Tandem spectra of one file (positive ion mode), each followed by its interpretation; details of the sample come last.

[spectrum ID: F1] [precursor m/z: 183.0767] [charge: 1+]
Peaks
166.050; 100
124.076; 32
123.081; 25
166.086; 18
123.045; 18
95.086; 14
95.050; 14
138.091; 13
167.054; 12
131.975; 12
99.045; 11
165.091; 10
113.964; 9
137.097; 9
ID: Best ion formula, uncertain: C8H11N2O3+. Confidence 0.84. Retention 434 s.
Assigned peaks: m/z 95.050 C6H7O+ (C2H4N2O2 lost); m/z 95.086 C7H11+ (CN2O3 lost); m/z 99.045 C5H7O2+ (C3H4N2O lost); m/z 123.045 C7H7O2+ (CH4N2O lost); m/z 124.076 C7H10NO+ (CHNO2 lost); m/z 166.050 C8H8NO3+ (NH3 lost)

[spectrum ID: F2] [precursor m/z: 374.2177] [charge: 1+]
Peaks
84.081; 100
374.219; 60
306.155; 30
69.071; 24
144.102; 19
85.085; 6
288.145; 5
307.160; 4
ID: Best ion formula, uncertain: C18H32NO7+. Confidence 0.66. Retention 430 s.
Assigned peaks: m/z 69.071 C5H9+; m/z 84.081 C5H10N+; m/z 144.102 C7H14NO2+; m/z 288.145 C13H22NO6+ (C5H10O lost); m/z 306.155 C13H24NO7+ (C5H8 lost); m/z 374.219 precursor

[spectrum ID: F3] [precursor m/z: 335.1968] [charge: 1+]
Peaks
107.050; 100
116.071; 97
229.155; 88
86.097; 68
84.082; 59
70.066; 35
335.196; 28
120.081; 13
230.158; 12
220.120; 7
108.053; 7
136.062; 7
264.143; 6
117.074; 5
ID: C18H27N2O4+; most likely C18H26N2O4 as [M+H]+. No structure assigned. Confidence 0.95. Retention 440 s.
Assigned peaks: m/z 70.066 C4H8N+; m/z 84.082 C5H10N+; m/z 86.097 C5H12N+; m/z 107.050 C7H7O+; m/z 116.071 C5H10NO2+; m/z 120.081 C8H10N+; m/z 136.062 C4H10NO4+; m/z 229.155 C11H21N2O3+; m/z 335.196 precursor

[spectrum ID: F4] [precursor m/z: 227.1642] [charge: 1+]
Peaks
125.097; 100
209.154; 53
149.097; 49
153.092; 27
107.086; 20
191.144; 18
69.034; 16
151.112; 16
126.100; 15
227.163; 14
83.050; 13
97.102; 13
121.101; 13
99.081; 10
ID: The ion is C13H23O3+. Confidence 1.00. Retention 439 s.
Assigned peaks: m/z 69.034 C4H5O+; m/z 83.050 C5H7O+; m/z 97.102 C7H13+; m/z 99.081 C6H11O+; m/z 107.086 C8H11+; m/z 121.101 C9H13+; m/z 125.097 C8H13O+; m/z 149.097 C10H13O+ (C3H10O2 lost); m/z 151.112 C10H15O+ (C3H8O2 lost); m/z 153.092 C9H13O2+ (C4H10O lost); m/z 191.144 C13H19O+ (2 H2O lost); m/z 209.154 C13H21O2+ (H2O lost); m/z 227.163 precursor

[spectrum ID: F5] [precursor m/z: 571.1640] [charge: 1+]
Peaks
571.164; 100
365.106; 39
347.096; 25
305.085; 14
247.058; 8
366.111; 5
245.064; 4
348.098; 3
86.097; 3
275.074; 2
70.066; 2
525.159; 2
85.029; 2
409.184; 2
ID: C23H32NaO15+; most likely C23H32O15 as [M+Na]+. No structure assigned. Likely class: Organooxygen compounds. Confidence 0.94. Retention 425 s.
Assigned peaks: m/z 85.029 C4H5O2+; m/z 245.064 C8H14NaO7+; m/z 247.058 C11H12NaO5+; m/z 275.074 C9H16NaO8+; m/z 305.085 C10H18NaO9+; m/z 347.096 C12H20NaO10+; m/z 365.106 C12H22NaO11+; m/z 525.159 C22H30NaO13+ (CH2O2 lost); m/z 571.164 precursor

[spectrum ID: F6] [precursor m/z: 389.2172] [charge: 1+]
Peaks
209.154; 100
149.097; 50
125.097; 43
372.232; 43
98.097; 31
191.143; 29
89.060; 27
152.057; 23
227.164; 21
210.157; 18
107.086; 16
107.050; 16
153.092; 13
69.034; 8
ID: C19H33O8+; most likely C19H32O8 as [M+H]+. No structure assigned. Confidence 0.99. Retention 439 s.
Assigned peaks: m/z 69.034 C4H5O+; m/z 89.060 C4H9O2+; m/z 107.050 C7H7O+; m/z 107.086 C8H11+; m/z 125.097 C8H13O+; m/z 149.097 C10H13O+; m/z 153.092 C9H13O2+; m/z 191.143 C13H19O+; m/z 209.154 C13H21O2+; m/z 227.164 C13H23O3+

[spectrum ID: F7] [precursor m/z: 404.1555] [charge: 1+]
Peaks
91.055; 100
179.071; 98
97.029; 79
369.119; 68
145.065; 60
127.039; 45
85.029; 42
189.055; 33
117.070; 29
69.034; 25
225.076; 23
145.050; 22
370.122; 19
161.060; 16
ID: C17H26NO10+; most likely C17H22O10 as [M+NH4]+. No structure assigned. Confidence 0.99. Retention 430 s.
Assigned peaks: m/z 69.034 C4H5O+; m/z 85.029 C4H5O2+; m/z 91.055 C7H7+; m/z 97.029 C5H5O2+; m/z 117.070 C9H9+; m/z 127.039 C6H7O3+; m/z 145.050 C6H9O4+; m/z 145.065 C10H9O+; m/z 161.060 C10H9O2+; m/z 179.071 C10H11O3+; m/z 189.055 C11H9O3+; m/z 225.076 C11H13O5+; m/z 369.119 C17H21O9+ (H2O + NH3 lost)

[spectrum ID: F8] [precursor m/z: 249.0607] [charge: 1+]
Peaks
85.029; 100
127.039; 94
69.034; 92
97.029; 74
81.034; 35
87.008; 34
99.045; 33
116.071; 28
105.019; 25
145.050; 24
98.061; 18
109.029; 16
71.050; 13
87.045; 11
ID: The ion is C9H13O8+. Confidence 0.96. Retention 430 s.
Assigned peaks: m/z 69.034 C4H5O+; m/z 71.050 C4H7O+; m/z 81.034 C5H5O+; m/z 85.029 C4H5O2+; m/z 87.008 C3H3O3+; m/z 87.045 C4H7O2+; m/z 97.029 C5H5O2+; m/z 99.045 C5H7O2+; m/z 105.019 C3H5O4+; m/z 109.029 C6H5O2+; m/z 127.039 C6H7O3+; m/z 145.050 C6H9O4+

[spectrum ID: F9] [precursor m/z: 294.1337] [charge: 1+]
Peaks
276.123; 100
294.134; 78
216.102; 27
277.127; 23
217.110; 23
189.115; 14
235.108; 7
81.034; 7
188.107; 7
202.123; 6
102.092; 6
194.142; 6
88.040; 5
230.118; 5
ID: C15H20NO5+; most likely C15H19NO5 as [M+H]+. No structure assigned. Confidence 0.72. Retention 427 s.
Assigned peaks: m/z 81.034 C5H5O+; m/z 88.040 C3H6NO2+; m/z 102.092 C5H12NO+; m/z 188.107 C12H14NO+; m/z 189.115 C12H15NO+•; m/z 202.123 C13H16NO+ (C2H4O4 lost); m/z 216.102 C13H14NO2+ (C2H6O3 lost); m/z 217.110 C13H15NO2+•; m/z 230.118 C14H16NO2+ (CH2O2 + H2O lost); m/z 276.123 C15H18NO4+ (H2O lost); m/z 294.134 precursor

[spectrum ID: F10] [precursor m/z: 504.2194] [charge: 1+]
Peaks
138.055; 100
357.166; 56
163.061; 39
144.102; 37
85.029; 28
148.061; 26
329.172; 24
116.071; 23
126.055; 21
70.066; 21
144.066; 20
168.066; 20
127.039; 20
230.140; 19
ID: C21H34N3O11+; most likely C21H33N3O11 as [M+H]+. No structure assigned. Likely class: Carboxylic acids and derivatives. Confidence 0.91. Retention 437 s.
Ranked candidates for C21H33N3O11 [M+H]+: 0.14 CC(=O)NC1C2OCC(O2)C(O)C1OC(C)C(=O)NC(C(=O)NC(CCC(=O)O)C(=O)O)C(C)C (in silico); 0.86 other
Assigned peaks: m/z 70.066 C4H8N+; m/z 85.029 C4H5O2+; m/z 116.071 C5H10NO2+; m/z 126.055 C6H8NO2+; m/z 127.039 C6H7O3+; m/z 138.055 C7H8NO2+; m/z 144.066 C6H10NO3+; m/z 144.102 C7H14NO2+; m/z 148.061 C5H10NO4+; m/z 163.061 C6H11O5+; m/z 168.066 C8H10NO3+; m/z 230.140 C11H20NO4+; m/z 329.172 C15H25N2O6+; m/z 357.166 C16H25N2O7+

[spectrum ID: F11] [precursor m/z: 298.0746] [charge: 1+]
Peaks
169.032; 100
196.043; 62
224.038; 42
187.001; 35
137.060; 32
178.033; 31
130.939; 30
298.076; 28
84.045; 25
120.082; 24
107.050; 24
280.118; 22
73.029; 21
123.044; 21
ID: The ion is C13H16NO5S+. Confidence 0.94. Retention 428 s.
Assigned peaks: m/z 73.029 C3H5O2+; m/z 84.045 C4H6NO+; m/z 107.050 C7H7O+; m/z 120.082 C8H10N+; m/z 123.044 C7H7O2+; m/z 137.060 C8H9O2+; m/z 169.032 C8H9O2S+; m/z 178.033 C9H8NOS+; m/z 196.043 C9H10NO2S+; m/z 224.038 C10H10NO3S+ (C3H6O2 lost); m/z 298.076 precursor

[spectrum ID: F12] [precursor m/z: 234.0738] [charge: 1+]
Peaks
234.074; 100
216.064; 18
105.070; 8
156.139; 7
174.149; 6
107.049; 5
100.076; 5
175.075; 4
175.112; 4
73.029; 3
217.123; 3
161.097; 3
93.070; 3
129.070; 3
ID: C10H13NNaO4+; most likely C10H13NO4 as [M+Na]+. No structure assigned. Confidence 0.94. Retention 418 s.
Assigned peaks: m/z 73.029 C3H5O2+; m/z 93.070 C7H9+; m/z 100.076 C5H10NO+; m/z 105.070 C8H9+; m/z 107.049 C7H7O+; m/z 216.064 C10H11NNaO3+ (H2O lost); m/z 234.074 precursor

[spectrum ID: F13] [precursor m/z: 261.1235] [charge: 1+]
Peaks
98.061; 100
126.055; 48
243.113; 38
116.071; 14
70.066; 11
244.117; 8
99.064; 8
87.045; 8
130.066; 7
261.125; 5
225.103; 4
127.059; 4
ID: The ion is C14H17N2O3+. Confidence 1.00. Retention 421 s.
Assigned peaks: m/z 70.066 C4H8N+; m/z 87.045 C4H7O2+; m/z 98.061 C5H8NO+; m/z 116.071 C5H10NO2+; m/z 126.055 C6H8NO2+; m/z 130.066 C9H8N+; m/z 243.113 C14H15N2O2+ (H2O lost); m/z 261.125 precursor

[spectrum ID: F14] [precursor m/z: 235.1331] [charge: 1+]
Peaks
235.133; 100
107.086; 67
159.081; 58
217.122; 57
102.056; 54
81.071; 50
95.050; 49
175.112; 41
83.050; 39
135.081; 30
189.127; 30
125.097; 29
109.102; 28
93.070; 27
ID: The ion is C14H19O3+. Confidence 1.00. Retention 433 s.
Assigned peaks: m/z 81.071 C6H9+; m/z 83.050 C5H7O+; m/z 93.070 C7H9+; m/z 95.050 C6H7O+; m/z 107.086 C8H11+; m/z 109.102 C8H13+; m/z 125.097 C8H13O+; m/z 135.081 C9H11O+; m/z 159.081 C11H11O+ (C3H8O2 lost); m/z 175.112 C12H15O+ (C2H4O2 lost); m/z 189.127 C13H17O+ (CH2O2 lost); m/z 235.133 precursor

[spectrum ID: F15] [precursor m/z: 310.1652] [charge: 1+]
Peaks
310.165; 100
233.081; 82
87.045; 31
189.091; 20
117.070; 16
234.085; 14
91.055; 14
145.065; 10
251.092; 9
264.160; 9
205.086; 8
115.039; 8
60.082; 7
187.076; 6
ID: The ion is C16H24NO5+. Confidence 0.96. Retention 433 s.
Assigned peaks: m/z 60.082 C3H10N+; m/z 87.045 C4H7O2+; m/z 91.055 C7H7+; m/z 115.039 C5H7O3+; m/z 117.070 C9H9+; m/z 145.065 C10H9O+; m/z 189.091 C12H13O2+; m/z 205.086 C12H13O3+; m/z 233.081 C13H13O4+ (C3H11NO lost); m/z 251.092 C13H15O5+ (C3H9N lost); m/z 264.160 C15H22NO3+ (CH2O2 lost); m/z 310.165 precursor

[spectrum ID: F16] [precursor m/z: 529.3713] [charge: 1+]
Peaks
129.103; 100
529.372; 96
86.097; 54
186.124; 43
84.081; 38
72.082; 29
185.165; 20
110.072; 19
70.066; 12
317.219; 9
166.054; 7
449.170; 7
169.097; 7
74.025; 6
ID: C25H49N6O6+; most likely C25H48N6O6 as [M+H]+. No structure assigned. Likely class: Carboxylic acids and derivatives. Confidence 0.98. Retention 431 s.
Assigned peaks: m/z 70.066 C4H8N+; m/z 72.082 C4H10N+; m/z 74.025 C2H4NO2+; m/z 84.081 C5H10N+; m/z 86.097 C5H12N+; m/z 110.072 C5H8N3+; m/z 129.103 C6H13N2O+; m/z 169.097 C8H13N2O2+; m/z 185.165 C10H21N2O+; m/z 186.124 C8H16N3O2+; m/z 529.372 precursor

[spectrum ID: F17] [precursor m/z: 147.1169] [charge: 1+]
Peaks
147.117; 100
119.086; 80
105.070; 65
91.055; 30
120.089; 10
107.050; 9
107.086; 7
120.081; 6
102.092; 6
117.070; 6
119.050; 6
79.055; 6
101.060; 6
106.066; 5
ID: The ion is C11H15+. Confidence 1.00. Retention 424 s.
Assigned peaks: m/z 79.055 C6H7+ (C5H8 lost); m/z 91.055 C7H7+ (C4H8 lost); m/z 105.070 C8H9+ (C3H6 lost); m/z 107.086 C8H11+ (C3H4 lost); m/z 117.070 C9H9+ (C2H6 lost); m/z 119.086 C9H11+ (C2H4 lost); m/z 147.117 precursor

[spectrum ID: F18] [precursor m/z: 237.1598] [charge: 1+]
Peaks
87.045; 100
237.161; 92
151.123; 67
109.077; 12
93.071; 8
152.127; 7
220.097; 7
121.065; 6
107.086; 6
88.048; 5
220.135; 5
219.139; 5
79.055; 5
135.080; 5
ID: Best ion formula, uncertain: C13H21N2O2+. Confidence 0.88. Retention 422 s.
Assigned peaks: m/z 79.055 C6H7+; m/z 87.045 C4H7O2+; m/z 93.071 C7H9+; m/z 107.086 C8H11+; m/z 109.077 C6H9N2+; m/z 121.065 C8H9O+; m/z 135.080 C9H11O+; m/z 151.123 C9H15N2+ (C4H6O2 lost); m/z 237.161 precursor

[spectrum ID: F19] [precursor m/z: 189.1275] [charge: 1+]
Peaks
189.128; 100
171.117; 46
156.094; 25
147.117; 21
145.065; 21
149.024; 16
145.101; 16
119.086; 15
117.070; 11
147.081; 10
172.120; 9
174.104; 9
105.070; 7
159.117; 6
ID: The ion is C13H17O+. Confidence 1.00. Retention 424 s.
Assigned peaks: m/z 105.070 C8H9+ (C5H8O lost); m/z 117.070 C9H9+ (C4H8O lost); m/z 119.086 C9H11+ (C4H6O lost); m/z 145.065 C10H9O+ (C3H8 lost); m/z 145.101 C11H13+ (C2H4O lost); m/z 147.081 C10H11O+ (C3H6 lost); m/z 147.117 C11H15+ (C2H2O lost); m/z 156.094 C12H12+•; m/z 159.117 C12H15+ (CH2O lost); m/z 171.117 C13H15+ (H2O lost); m/z 174.104 C12H14O+•; m/z 189.128 precursor

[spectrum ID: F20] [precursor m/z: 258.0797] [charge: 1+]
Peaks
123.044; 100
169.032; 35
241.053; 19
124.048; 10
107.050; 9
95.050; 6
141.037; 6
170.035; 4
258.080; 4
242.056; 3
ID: The ion is C11H16NO4S+. Confidence 1.00. Retention 425 s.
Assigned peaks: m/z 95.050 C6H7O+; m/z 107.050 C7H7O+; m/z 123.044 C7H7O2+; m/z 141.037 C7H9OS+; m/z 169.032 C8H9O2S+ (C3H7NO2 lost); m/z 241.053 C11H13O4S+ (NH3 lost); m/z 258.080 precursor

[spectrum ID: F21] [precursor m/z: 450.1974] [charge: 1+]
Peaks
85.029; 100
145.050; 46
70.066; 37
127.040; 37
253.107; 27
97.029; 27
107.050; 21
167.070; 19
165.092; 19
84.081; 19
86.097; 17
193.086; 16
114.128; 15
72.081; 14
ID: The ion is C19H32NO11+. Confidence 1.00. Retention 425 s.
Assigned peaks: m/z 85.029 C4H5O2+; m/z 97.029 C5H5O2+; m/z 107.050 C7H7O+; m/z 127.040 C6H7O3+; m/z 145.050 C6H9O4+; m/z 165.092 C10H13O2+; m/z 167.070 C9H11O3+; m/z 193.086 C11H13O3+

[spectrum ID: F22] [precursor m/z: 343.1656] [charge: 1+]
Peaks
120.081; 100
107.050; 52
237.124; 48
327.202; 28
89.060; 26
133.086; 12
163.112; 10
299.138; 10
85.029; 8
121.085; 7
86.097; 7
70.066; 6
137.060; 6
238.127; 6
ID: C19H23N2O4+; most likely C19H22N2O4 as [M+H]+. No structure assigned. Likely class: Carboxylic acids and derivatives. Confidence 0.96. Retention 431 s.
Assigned peaks: m/z 70.066 C4H8N+; m/z 85.029 C4H5O2+; m/z 86.097 C5H12N+; m/z 107.050 C7H7O+; m/z 120.081 C8H10N+; m/z 137.060 C8H9O2+; m/z 163.112 C11H15O+; m/z 237.124 C12H17N2O3+

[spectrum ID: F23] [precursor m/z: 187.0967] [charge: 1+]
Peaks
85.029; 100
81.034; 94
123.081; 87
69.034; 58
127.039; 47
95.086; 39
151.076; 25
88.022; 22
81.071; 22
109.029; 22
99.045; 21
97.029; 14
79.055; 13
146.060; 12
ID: The ion is C9H15O4+. Confidence 0.99. Retention 427 s.
Assigned peaks: m/z 69.034 C4H5O+; m/z 79.055 C6H7+; m/z 81.034 C5H5O+; m/z 81.071 C6H9+; m/z 85.029 C4H5O2+; m/z 95.086 C7H11+ (C2H4O4 lost); m/z 97.029 C5H5O2+ (C4H10O2 lost); m/z 99.045 C5H7O2+ (C4H8O2 lost); m/z 109.029 C6H5O2+ (C3H10O2 lost); m/z 123.081 C8H11O+ (CH2O2 + H2O lost); m/z 127.039 C6H7O3+ (C3H8O lost); m/z 151.076 C9H11O2+ (2 H2O lost)

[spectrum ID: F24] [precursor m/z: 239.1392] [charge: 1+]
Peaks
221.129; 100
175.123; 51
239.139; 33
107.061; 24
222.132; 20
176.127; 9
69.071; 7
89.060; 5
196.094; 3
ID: C12H19N2O3+; most likely C12H18N2O3 as [M+H]+. No structure assigned. Confidence 0.94. Retention 427 s.
Assigned peaks: m/z 69.071 C5H9+; m/z 107.061 C6H7N2+; m/z 175.123 C11H15N2+ (CH2O2 + H2O lost); m/z 221.129 C12H17N2O2+ (H2O lost); m/z 239.139 precursor

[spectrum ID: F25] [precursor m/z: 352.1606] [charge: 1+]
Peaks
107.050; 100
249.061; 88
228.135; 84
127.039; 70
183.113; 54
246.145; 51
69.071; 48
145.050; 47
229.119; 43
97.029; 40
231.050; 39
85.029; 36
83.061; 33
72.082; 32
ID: The ion is C14H26NO9+. Confidence 0.99. Retention 430 s.
Assigned peaks: m/z 69.071 C5H9+; m/z 85.029 C4H5O2+; m/z 97.029 C5H5O2+; m/z 107.050 C7H7O+; m/z 127.039 C6H7O3+; m/z 145.050 C6H9O4+; m/z 249.061 C9H13O8+

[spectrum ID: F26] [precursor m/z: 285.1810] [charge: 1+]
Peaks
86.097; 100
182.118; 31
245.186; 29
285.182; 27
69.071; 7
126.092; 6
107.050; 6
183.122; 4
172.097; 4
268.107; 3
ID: The ion is C14H25N2O4+. Confidence 0.94. Retention 422 s.
Assigned peaks: m/z 69.071 C5H9+; m/z 86.097 C5H12N+; m/z 107.050 C7H7O+; m/z 126.092 C7H12NO+; m/z 182.118 C10H16NO2+; m/z 285.182 precursor

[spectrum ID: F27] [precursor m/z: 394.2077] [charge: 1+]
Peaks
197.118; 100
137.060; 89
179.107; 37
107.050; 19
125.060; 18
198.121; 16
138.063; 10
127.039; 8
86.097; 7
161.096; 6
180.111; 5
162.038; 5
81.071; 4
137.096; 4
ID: The ion is C17H32NO9+. Confidence 0.98. Retention 419 s.
Assigned peaks: m/z 81.071 C6H9+; m/z 107.050 C7H7O+; m/z 125.060 C7H9O2+; m/z 127.039 C6H7O3+; m/z 137.060 C8H9O2+; m/z 137.096 C9H13O+; m/z 161.096 C11H13O+; m/z 179.107 C11H15O2+; m/z 197.118 C11H17O3+

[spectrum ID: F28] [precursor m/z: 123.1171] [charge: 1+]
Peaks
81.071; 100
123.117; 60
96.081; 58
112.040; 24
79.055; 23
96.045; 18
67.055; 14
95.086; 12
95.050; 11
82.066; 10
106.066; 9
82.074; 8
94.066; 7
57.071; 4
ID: The ion is C9H15+. May be an in-source fragment. Confidence 0.94. Retention 424 s.
Assigned peaks: m/z 57.071 C4H9+ (C5H6 lost); m/z 67.055 C5H7+ (C4H8 lost); m/z 79.055 C6H7+ (C3H8 lost); m/z 81.071 C6H9+ (C3H6 lost); m/z 95.086 C7H11+ (C2H4 lost); m/z 123.117 precursor

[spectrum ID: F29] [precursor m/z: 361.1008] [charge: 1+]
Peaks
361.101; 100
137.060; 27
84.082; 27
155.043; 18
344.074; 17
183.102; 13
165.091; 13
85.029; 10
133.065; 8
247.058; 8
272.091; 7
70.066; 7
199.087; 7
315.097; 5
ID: C15H18N2NaO7+; most likely C15H18N2O7 as [M+Na]+. No structure assigned. Confidence 0.94. Retention 430 s.
Assigned peaks: m/z 70.066 C4H8N+; m/z 84.082 C5H10N+; m/z 85.029 C4H5O2+; m/z 133.065 C9H9O+; m/z 137.060 C8H9O2+; m/z 155.043 C4H8N2NaO3+; m/z 165.091 C10H13O2+; m/z 183.102 C10H15O3+; m/z 199.087 C12H11N2O+; m/z 247.058 C11H12NaO5+; m/z 272.091 C13H15NNaO4+ (C2H3NO3 lost); m/z 315.097 C14H16N2NaO5+ (CH2O2 lost); m/z 361.101 precursor

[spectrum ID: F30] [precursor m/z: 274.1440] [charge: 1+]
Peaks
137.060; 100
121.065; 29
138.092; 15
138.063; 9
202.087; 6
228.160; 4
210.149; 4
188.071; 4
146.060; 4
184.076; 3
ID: C16H20NO3+; most likely C16H19NO3 as [M+H]+. No structure assigned. Confidence 1.00. Retention 431 s.
Assigned peaks: m/z 121.065 C8H9O+; m/z 137.060 C8H9O2+; m/z 138.092 C8H12NO+; m/z 202.087 C12H12NO2+ (C4H8O lost)

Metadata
Organism: Cyrtopodium glutiniferum
Instrument: Q Exactive Plus
Study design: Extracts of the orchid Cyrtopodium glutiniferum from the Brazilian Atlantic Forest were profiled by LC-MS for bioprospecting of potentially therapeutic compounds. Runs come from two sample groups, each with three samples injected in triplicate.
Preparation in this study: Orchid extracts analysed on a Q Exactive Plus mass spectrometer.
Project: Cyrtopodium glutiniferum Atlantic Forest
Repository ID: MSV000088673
